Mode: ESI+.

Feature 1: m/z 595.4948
203.1270 260 [C10H19O4+] / 279.2329 617 [C18H31O2+] / 391.3580 943 [C26H47O2+] / 403.3547 483 [C27H47O2+] / 435.3463 217 [C27H47O4+] / 436.3524 214 / 559.4705 977 [C36H63O4+ loss of 2 H2O] / 560.4828 306 / 561.4857 220 / 575.4689 643 / 577.4833 1000 [C36H65O5+ loss of H2O] / 578.4872 357 / 592.4603 277 / 593.4742 737
Result: Best ion formula, uncertain: C36H67O6+. Estimated probability 0.68. Retention time: 5.7 min.

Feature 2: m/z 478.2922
119.0877 51 / 121.0996 46 [C9H13+] / 155.0246 42 / 207.1801 48 / 248.1726 46 / 263.2326 60 / 306.2783 204 [C20H36NO+] / 307.2863 41 / 326.2945 41 / 337.2745 1000 [C21H37O3+] / 338.2705 85 [C20H36NO3+] / 418.2500 51 / 460.2816 109 [C23H43NO6P+ loss of H2O] / 478.2912 173 [precursor]
Result: Fragments are those of a lysophosphatidylethanolamine. Mass fits LPE 18:2, C23H44NO7P, as [M+H]+. Retention time: 4.2 min.

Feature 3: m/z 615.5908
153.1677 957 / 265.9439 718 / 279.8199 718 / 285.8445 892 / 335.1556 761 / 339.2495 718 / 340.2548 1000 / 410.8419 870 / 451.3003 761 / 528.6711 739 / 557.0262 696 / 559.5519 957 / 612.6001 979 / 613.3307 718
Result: Not annotated. Retention time: 6.2 min.

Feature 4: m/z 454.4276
85.0993 62 / 139.1307 60 / 146.9403 68 / 165.1252 64 / 166.1237 384 [C10H16NO+] / 184.1352 279 [C10H18NO2+] / 193.1886 62 / 270.3124 167 [C18H40N+] / 413.2640 196 / 414.2776 71 / 436.3425 93 / 436.4167 1000 [C28H54NO2+ loss of H2O] / 437.4172 541 / 454.4314 352
Result: The ion is C28H56NO3+. Estimated probability 0.91. Retention time: 5.9 min.

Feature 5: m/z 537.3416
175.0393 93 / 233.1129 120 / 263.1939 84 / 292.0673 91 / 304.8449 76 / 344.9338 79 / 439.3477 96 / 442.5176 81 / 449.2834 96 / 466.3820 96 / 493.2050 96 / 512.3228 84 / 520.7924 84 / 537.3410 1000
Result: Not annotated. Retention time: 4.5 min.

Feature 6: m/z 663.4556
187.9900 76 / 312.7591 81 / 327.0752 223 [C18H16O4P+] / 383.1371 200 [C22H24O4P+] / 384.1405 78 / 439.2015 262 [C26H32O4P+] / 495.2635 575 [C30H40O4P+] / 496.2711 413 / 551.3271 796 [C34H48O4P+] / 552.3382 295 / 553.3253 76 / 607.3895 724 [C38H56O4P+ loss of C4H8] / 608.3917 268 / 663.4565 1000 [precursor]
Result: Level 3: C42H63O4P | [M+H]+ | Tris(2,4-di-tert-butylphenyl)phosphate or isomer | c1(C(C)(C)C)ccc(OP(=O)(Oc2ccc(C(C)(C)C)cc2C(C)(C)C)Oc2ccc(C(C)(C)C)cc2C(C)(C)C)c(C(C)(C)C)c1. Retention time: 6.3 min.

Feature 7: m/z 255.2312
97.0979 504 / 109.1008 558 [C8H13+] / 121.0003 363 / 135.1125 593 / 137.1338 434 [C10H17+] / 139.1073 593 / 143.1060 655 [C8H15O2+] / 149.1330 513 / 163.1503 416 / 165.1626 372 [C12H21+ loss of C4H10O2] / 167.1458 664 / 219.2148 850 / 237.2208 1000 [C16H29O+ loss of H2O] / 238.2319 434
Result: The ion is C16H31O2+. Estimated probability 1.00. Retention time: 5.2 min.

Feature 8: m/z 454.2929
216.0633 164 / 241.1935 48 [C18H25+] / 282.2922 51 / 313.2721 1000 [C19H37O3+] / 314.2746 193 / 315.2870 74 [C19H39O3+] / 360.8169 44 / 391.2879 44 / 393.2320 44 / 399.2886 40 [C19H44O6P+ loss of C2HNO] / 410.2015 42 / 419.4956 43 / 436.2807 150 [C21H43NO6P+ loss of H2O] / 454.2972 326 [precursor]
Result: [M+H]+ of LPE 16:0, C21H44NO7P (rule-based lipid annotation). Branching and the place of the chain on the backbone are not determined. Retention time: 4.3 min.

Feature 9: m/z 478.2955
80.9492 100 / 119.0464 75 / 227.1718 100 / 285.2321 123 / 306.2812 86 [C20H36NO+] / 337.2750 1000 [C21H37O3+] / 338.2832 77 [C17H41NO3P+] / 360.8728 106 / 360.9879 117 / 381.3066 100 / 415.1539 80 / 434.1953 103 / 460.2746 97 / 476.2209 77
Result: Lipid: LPE 18:2 (C23H44NO7P, [M+H]+). Retention time: 4.2 min.

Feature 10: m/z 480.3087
265.2497 50 [C18H33O+] / 308.2977 111 [C20H38NO+] / 329.9431 51 / 339.2895 1000 [C21H39O3+] / 340.2920 419 / 341.2953 70 / 346.2106 55 [C17H33NO4P+] / 419.2666 48 / 419.3038 44 / 432.7953 48 / 462.2974 234 [C23H45NO6P+ loss of H2O] / 463.3007 85 / 477.3192 68 / 480.3055 374 [precursor]
Result: Lipid: LPE 18:1 (C23H46NO7P, [M+H]+). Retention time: 4.4 min.

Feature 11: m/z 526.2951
80.9508 112 / 83.0501 100 [C5H7O+] / 209.0860 103 / 324.9010 100 / 374.9448 100 / 377.1586 109 / 385.2086 106 / 385.2735 1000 [C25H37O3+] / 386.2743 673 / 387.2701 203 / 395.2033 140 / 416.9049 131 / 481.2150 109 / 524.2712 240
Result: Lipid: LPE 22:6 (C27H44NO7P, [M+H]+). Retention time: 4.2 min.

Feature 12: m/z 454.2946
95.0847 122 [C7H11+] / 205.0261 93 / 239.2318 73 / 276.0121 70 / 311.2485 73 / 313.2749 1000 [C19H37O3+] / 313.9538 86 / 314.2747 159 / 315.2820 229 / 340.9101 100 / 388.6508 129 / 411.0902 70 / 415.2582 129 / 429.6782 79
Result: lysophosphatidylethanolamine; LPE 16:0; C21H44NO7P; [M+H]+. Retention time: 4.3 min.

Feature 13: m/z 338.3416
83.0852 56 [C6H11+] / 97.1010 60 [C7H13+] / 100.0756 30 [C5H10NO+] / 111.1157 39 [C8H15+] / 114.0910 51 [C6H12NO+] / 128.1074 31 [C7H14NO+] / 135.1175 42 [C10H15+] / 142.1218 43 [C8H16NO+] / 149.1312 36 [C11H17+] / 303.3036 130 [C22H39+ loss of H2O + NH3] / 304.3081 30 / 321.3157 205 [C22H41O+ loss of NH3] / 322.3188 41 / 338.3418 1000 [precursor]
Result: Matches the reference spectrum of FA 22:1 amide: C22H43NO, ion [M+H]+. Double-bond position and branching are not determined. Retention time: 5.9 min.

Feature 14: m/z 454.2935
206.1199 42 [C12H16NO2+] / 216.0647 70 / 282.2796 155 [C18H36NO+] / 284.2811 44 / 313.2741 1000 [C19H37O3+] / 314.2743 417 / 393.2398 161 [C19H38O6P+ loss of C2H7NO] / 394.2460 42 / 417.1734 41 / 426.7303 39 / 436.2844 264 [C21H43NO6P+ loss of H2O] / 437.2829 90 / 447.7897 35 / 454.2959 258 [precursor]
Result: Fragments are those of a lysophosphatidylethanolamine. Mass fits LPE 16:0, C21H44NO7P, as [M+H]+. Retention time: 4.3 min.

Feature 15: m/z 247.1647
80.9489 61 / 90.9753 43 / 107.9110 54 / 123.8603 53 / 124.0866 1000 [C6H10N3+] / 125.0893 49 / 126.0410 36 / 189.1134 105 [C10H13N4+ loss of C2H6N2] / 207.1313 35 / 247.1630 117
Result: The ion is C12H19N6+. Estimated probability 0.92. Retention time: 6.5 min.

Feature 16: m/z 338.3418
83.0851 50 [C6H11+] / 97.1005 63 [C7H13+] / 111.1170 45 [C8H15+] / 114.0912 36 [C6H12NO+] / 121.1005 38 [C9H13+] / 125.1322 31 [C9H17+] / 128.1079 37 [C7H14NO+] / 135.1170 52 [C10H15+] / 149.1320 36 [C11H17+] / 303.3051 103 [C22H39+ loss of H2O + NH3] / 304.3054 30 / 321.3160 183 [C22H41O+ loss of NH3] / 322.3196 60 / 338.3422 1000 [precursor]
Result: FA 22:1 amide, C22H43NO, [M+H]+ (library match). Retention time: 5.9 min.

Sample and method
Species: Homo sapiens
Mass spectrometer: maXis
Preparation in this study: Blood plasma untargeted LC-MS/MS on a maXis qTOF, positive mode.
Clinical group: after antibiotics
Treatment: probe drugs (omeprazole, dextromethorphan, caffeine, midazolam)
Method: LC-MS/MS positive mode maXis
Time: 030 min after dosing
Material: blood plasma
Title: INN - Drug Metabolism Blood
